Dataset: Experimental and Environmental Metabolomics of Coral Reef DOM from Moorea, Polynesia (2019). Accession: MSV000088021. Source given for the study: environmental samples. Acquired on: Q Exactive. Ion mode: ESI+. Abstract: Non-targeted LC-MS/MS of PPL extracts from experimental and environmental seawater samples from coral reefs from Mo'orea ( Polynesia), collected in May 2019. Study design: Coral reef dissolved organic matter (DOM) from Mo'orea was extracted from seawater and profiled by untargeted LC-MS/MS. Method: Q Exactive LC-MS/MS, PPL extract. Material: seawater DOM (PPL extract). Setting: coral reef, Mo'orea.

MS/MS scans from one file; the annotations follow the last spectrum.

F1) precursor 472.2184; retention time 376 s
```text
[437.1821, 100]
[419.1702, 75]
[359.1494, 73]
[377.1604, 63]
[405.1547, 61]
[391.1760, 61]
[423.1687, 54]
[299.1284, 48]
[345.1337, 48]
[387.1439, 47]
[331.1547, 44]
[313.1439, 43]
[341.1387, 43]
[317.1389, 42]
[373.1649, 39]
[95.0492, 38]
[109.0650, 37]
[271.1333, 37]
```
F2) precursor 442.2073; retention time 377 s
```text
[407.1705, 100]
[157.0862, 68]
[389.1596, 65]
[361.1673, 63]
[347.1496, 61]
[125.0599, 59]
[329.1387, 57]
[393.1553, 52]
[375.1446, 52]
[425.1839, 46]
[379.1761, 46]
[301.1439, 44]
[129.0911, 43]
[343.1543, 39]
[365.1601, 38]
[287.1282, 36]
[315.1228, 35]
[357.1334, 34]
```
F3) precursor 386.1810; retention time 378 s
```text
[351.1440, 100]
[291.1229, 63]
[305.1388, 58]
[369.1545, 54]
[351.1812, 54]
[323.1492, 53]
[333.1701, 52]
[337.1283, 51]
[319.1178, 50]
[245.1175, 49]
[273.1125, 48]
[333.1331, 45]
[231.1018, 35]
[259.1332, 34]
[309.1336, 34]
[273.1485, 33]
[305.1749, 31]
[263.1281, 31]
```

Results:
F1 (472.2184): Likely formula C22H30O10 ([M+NH4]+, ion C22H34NO10+). Confidence 0.97.
Annotated peaks: 95.0492: C6H7O+; 109.0650: C7H9O+; 313.1439: C19H21O4+ loss of C3H13NO6; 331.1547: C19H23O5+ loss of C3H11NO5; 341.1387: C20H21O5+ loss of C2H13NO5; 345.1337: C19H21O6+ loss of C3H13NO4; 359.1494: C20H23O6+ loss of C2H11NO4; 373.1649: C21H25O6+ loss of CH9NO4; 377.1604: C20H25O7+ loss of C2H9NO3; 387.1439: C21H23O7+ loss of CH11NO3; 391.1760: C21H27O7+ loss of CH7NO3; 405.1547: C21H25O8+ loss of CH9NO2; 419.1702: C22H27O8+ loss of 2 H2O + NH3; 437.1821: C22H29O9+ loss of H2O + NH3
F2 (442.2073): Likely formula C21H28O9 ([M+NH4]+, ion C21H32NO9+). Confidence 0.98.
Annotated peaks: 125.0599: C7H9O2+; 129.0911: C7H13O2+; 157.0862: C8H13O3+; 301.1439: C18H21O4+ loss of C3H11NO5; 315.1228: C18H19O5+ loss of C3H13NO4; 329.1387: C19H21O5+ loss of C2H11NO4; 343.1543: C20H23O5+ loss of CH9NO4; 347.1496: C19H23O6+ loss of C2H9NO3; 357.1334: C20H21O6+ loss of CH11NO3; 365.1601: C19H25O7+ loss of C2H7NO2; 375.1446: C20H23O7+ loss of CH9NO2; 379.1761: C20H27O7+ loss of CH5NO2; 389.1596: C21H25O7+ loss of 2 H2O + NH3; 393.1553: C20H25O8+ loss of CH7NO; 407.1705: C21H27O8+ loss of H2O + NH3
F3 (386.1810): Likely formula C18H24O8 ([M+NH4]+, ion C18H28NO8+).
Annotated peaks: 245.1175: C15H17O3+ loss of C3H11NO5; 259.1332: C16H19O3+ loss of C2H9NO5; 263.1281: C15H19O4+ loss of C3H9NO4; 273.1125: C16H17O4+ loss of C2H11NO4; 273.1485: C17H21O3+ loss of CH7NO5; 291.1229: C16H19O5+ loss of C2H9NO3; 305.1388: C17H21O5+ loss of CH7NO3; 309.1336: C16H21O6+ loss of C2H7NO2; 319.1178: C17H19O6+ loss of CH9NO2; 323.1492: C17H23O6+ loss of CH5NO2; 333.1331: C18H21O6+ loss of 2 H2O + NH3; 337.1283: C17H21O7+ loss of CH7NO; 351.1440: C18H23O7+ loss of H2O + NH3; 369.1545: C18H25O8+ loss of NH3
